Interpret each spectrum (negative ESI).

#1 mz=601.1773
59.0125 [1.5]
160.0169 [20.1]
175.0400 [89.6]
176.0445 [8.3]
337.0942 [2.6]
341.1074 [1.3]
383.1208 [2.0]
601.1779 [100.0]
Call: Ion C26H33O16-, likely [M-H]- of C26H34O16; structure open. Likely class: Cinnamic acids and derivatives. Confidence 0.97. Energy setting: 50.
Peaks: 601.1779 C26H33O16- (precursor); 175.0400 C10H7O3-

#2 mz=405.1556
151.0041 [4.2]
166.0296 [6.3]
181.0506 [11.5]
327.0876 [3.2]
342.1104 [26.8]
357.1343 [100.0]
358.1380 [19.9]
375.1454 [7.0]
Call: The ion is C21H25O8-. Confidence 1.00. Energy setting: 50.
Peaks: 375.1454 C20H23O7- loss of CH2O; 357.1343 C20H21O6- loss of CH4O2; 342.1104 C19H18O6-•; 181.0506 C9H9O4-

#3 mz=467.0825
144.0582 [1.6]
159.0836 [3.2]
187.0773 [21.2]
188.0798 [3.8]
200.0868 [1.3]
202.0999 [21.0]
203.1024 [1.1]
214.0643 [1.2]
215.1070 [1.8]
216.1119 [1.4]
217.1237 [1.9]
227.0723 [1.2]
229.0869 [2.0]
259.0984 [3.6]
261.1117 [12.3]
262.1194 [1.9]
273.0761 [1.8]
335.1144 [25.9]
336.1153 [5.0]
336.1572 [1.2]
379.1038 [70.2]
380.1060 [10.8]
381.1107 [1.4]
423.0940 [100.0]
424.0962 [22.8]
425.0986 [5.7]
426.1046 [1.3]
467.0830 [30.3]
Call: No annotation. Energy setting: 50.

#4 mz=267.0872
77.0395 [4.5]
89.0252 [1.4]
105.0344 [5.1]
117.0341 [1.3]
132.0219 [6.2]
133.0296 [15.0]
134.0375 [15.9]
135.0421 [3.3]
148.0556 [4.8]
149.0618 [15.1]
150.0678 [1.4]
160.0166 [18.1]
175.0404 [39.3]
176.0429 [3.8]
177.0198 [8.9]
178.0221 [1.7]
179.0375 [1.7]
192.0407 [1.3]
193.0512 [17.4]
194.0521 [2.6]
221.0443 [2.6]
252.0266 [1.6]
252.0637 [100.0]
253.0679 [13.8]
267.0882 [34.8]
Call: The ion is C13H15O6-. Confidence 1.00. Energy setting: 50.
Peaks: 267.0882 C13H15O6- (precursor); 252.0637 C12H12O6-•; 193.0512 C10H9O4- loss of C3H6O2; 177.0198 C9H5O4- loss of C4H10O2; 175.0404 C10H7O3- loss of C3H8O3; 149.0618 C9H9O2- loss of C4H6O4; 134.0375 C8H6O2-•; 133.0296 C8H5O2- loss of C5H10O4; 105.0344 C7H5O- loss of C6H10O5; 77.0395 C6H5- loss of C7H10O6

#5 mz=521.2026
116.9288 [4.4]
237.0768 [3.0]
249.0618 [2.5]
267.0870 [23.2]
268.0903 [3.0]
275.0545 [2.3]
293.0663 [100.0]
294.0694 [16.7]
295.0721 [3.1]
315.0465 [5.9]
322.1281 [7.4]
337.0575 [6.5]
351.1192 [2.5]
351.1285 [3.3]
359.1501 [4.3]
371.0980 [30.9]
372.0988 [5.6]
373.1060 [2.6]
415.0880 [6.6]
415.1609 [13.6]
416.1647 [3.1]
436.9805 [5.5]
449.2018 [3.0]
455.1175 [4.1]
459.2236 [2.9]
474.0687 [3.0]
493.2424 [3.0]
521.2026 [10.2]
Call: The ion is C26H33O11-. Confidence 0.95.
Peaks: 521.2026 C26H33O11- (precursor); 415.1609 C19H27O10- loss of C7H6O; 371.0980 C16H19O10- loss of C10H14O; 359.1501 C20H23O6- loss of C6H10O5; 337.0575 C15H13O9- loss of C11H20O2; 293.0663 C14H13O7-; 267.0870 C13H15O6-

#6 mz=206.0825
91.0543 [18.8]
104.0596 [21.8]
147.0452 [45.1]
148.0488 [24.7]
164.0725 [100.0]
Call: Ion C11H12NO3-, likely [M-H]- of C11H13NO3; structure open. Likely class: Carboxylic acids and derivatives. Confidence 0.96. Energy setting: 50.
Chance of each structure for C11H13NO3 [M-H]-: N-acetylphenylalanine, CC(=O)NC(Cc1ccccc1)C(=O)O: 0.48; not listed: 0.52
Peaks: 164.0725 C9H10NO2- loss of C2H2O; 147.0452 C9H7O2- loss of C2H5NO

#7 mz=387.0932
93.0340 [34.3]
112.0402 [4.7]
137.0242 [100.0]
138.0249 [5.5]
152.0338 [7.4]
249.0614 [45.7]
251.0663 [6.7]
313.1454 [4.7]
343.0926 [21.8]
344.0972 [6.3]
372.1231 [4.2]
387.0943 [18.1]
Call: The ion is C16H19O11-. Likely class: Organooxygen compounds. Confidence 1.00. Energy setting: 50.
Peaks: 387.0943 C16H19O11- (precursor); 249.0614 C9H13O8- loss of C7H6O3; 137.0242 C7H5O3-; 93.0340 C6H5O-

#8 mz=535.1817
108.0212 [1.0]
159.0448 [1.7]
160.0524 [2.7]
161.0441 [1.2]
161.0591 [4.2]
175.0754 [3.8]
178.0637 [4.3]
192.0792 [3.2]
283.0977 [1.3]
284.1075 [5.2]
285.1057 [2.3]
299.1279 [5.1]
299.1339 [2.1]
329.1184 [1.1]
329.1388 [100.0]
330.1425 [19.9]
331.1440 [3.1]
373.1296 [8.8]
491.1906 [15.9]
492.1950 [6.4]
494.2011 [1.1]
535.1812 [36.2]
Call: Ion C26H31O12-, likely [M-H]- of C26H32O12; structure open. Confidence 0.93. Energy setting: 50.
Chance of each structure for C26H32O12 [M-H]-: COc1cc(C2OCC(Cc3ccc(OC4OC(CO)C(O)C(O)C4O)c(OC)c3)C2C(=O)O)ccc1O (in silico): 0.11; COc1cc(CC2COC(c3ccc(OC4OC(CO)C(O)C(O)C4O)c(OC)c3)C2C(=O)O)ccc1O (in silico): 0.04; not listed: 0.85
Peaks: 535.1812 C26H31O12- (precursor); 373.1296 C20H21O7- loss of C6H10O5; 329.1388 C19H21O5-

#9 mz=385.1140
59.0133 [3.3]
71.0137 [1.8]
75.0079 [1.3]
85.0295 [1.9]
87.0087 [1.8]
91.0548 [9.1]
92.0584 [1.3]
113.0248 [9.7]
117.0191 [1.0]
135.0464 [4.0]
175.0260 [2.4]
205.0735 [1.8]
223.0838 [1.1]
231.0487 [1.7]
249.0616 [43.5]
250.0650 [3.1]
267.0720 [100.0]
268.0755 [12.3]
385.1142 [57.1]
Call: Ion C17H21O10-, likely [M-H]- of C17H22O10; structure open. Confidence 0.96. Energy setting: 50.
Chance of each structure for C17H22O10 [M-H]-: O=C(Cc1ccccc1)OCC(O)COC1OC(C(=O)O)C(O)C(O)C1O (in silico): 0.12; O=C(Cc1ccccc1)OCC(CO)OC1OC(C(=O)O)C(O)C(O)C1O (in silico): 0.03; not listed: 0.85
Peaks: 385.1142 C17H21O10- (precursor); 267.0720 C9H15O9- loss of C8H6O; 249.0616 C9H13O8- loss of C8H8O2; 113.0248 C5H5O3-; 91.0548 C7H7-

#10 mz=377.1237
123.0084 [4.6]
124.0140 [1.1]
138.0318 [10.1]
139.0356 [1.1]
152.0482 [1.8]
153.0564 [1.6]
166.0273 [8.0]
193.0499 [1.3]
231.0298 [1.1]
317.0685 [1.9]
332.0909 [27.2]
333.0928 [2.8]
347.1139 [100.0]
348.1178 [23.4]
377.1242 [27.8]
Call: Ion formula probably C19H21O8-. Another ion of the same compound would help confirm this. Confidence 0.86. Energy setting: 50.
Peaks: 377.1242 C19H21O8- (precursor); 347.1139 C18H19O7- loss of CH2O; 332.0909 C17H16O7-•; 138.0318 C7H6O3-•

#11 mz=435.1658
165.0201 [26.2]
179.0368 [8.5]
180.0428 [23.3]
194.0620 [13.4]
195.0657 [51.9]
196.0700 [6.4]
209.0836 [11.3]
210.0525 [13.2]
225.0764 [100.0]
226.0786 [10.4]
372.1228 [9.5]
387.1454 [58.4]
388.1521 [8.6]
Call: The ion is C22H27O9-. Possibly formed in the source. Confidence 1.00. Energy setting: 50.
Peaks: 387.1454 C21H23O7- loss of CH4O2; 225.0764 C11H13O5-; 210.0525 C10H10O5-•; 195.0657 C10H11O4-; 180.0428 C9H8O4-•; 165.0201 C8H5O4-

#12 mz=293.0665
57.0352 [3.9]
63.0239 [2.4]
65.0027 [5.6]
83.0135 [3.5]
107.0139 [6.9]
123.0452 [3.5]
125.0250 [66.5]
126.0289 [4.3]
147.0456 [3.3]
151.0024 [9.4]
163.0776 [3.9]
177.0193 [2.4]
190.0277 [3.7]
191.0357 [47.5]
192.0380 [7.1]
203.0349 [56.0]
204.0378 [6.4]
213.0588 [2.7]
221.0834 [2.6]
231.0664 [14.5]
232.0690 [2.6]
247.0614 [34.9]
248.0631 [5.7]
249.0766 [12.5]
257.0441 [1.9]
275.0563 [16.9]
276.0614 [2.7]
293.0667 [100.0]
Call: The ion is C14H13O7-. Confidence 1.00. Energy setting: 50.
Peaks: 293.0667 C14H13O7- (precursor); 275.0563 C14H11O6- loss of H2O; 249.0766 C13H13O5- loss of CO2; 247.0614 C13H11O5- loss of CH2O2; 231.0664 C13H11O4- loss of CH2O3; 203.0349 C11H7O4- loss of C3H6O3; 191.0357 C10H7O4- loss of C4H6O3; 147.0456 C9H7O2- loss of C5H6O5; 125.0250 C6H5O3- loss of C8H8O4; 123.0452 C7H7O2- loss of C7H6O5; 83.0135 C4H3O2-; 65.0027 C4HO-; 57.0352 C3H5O-
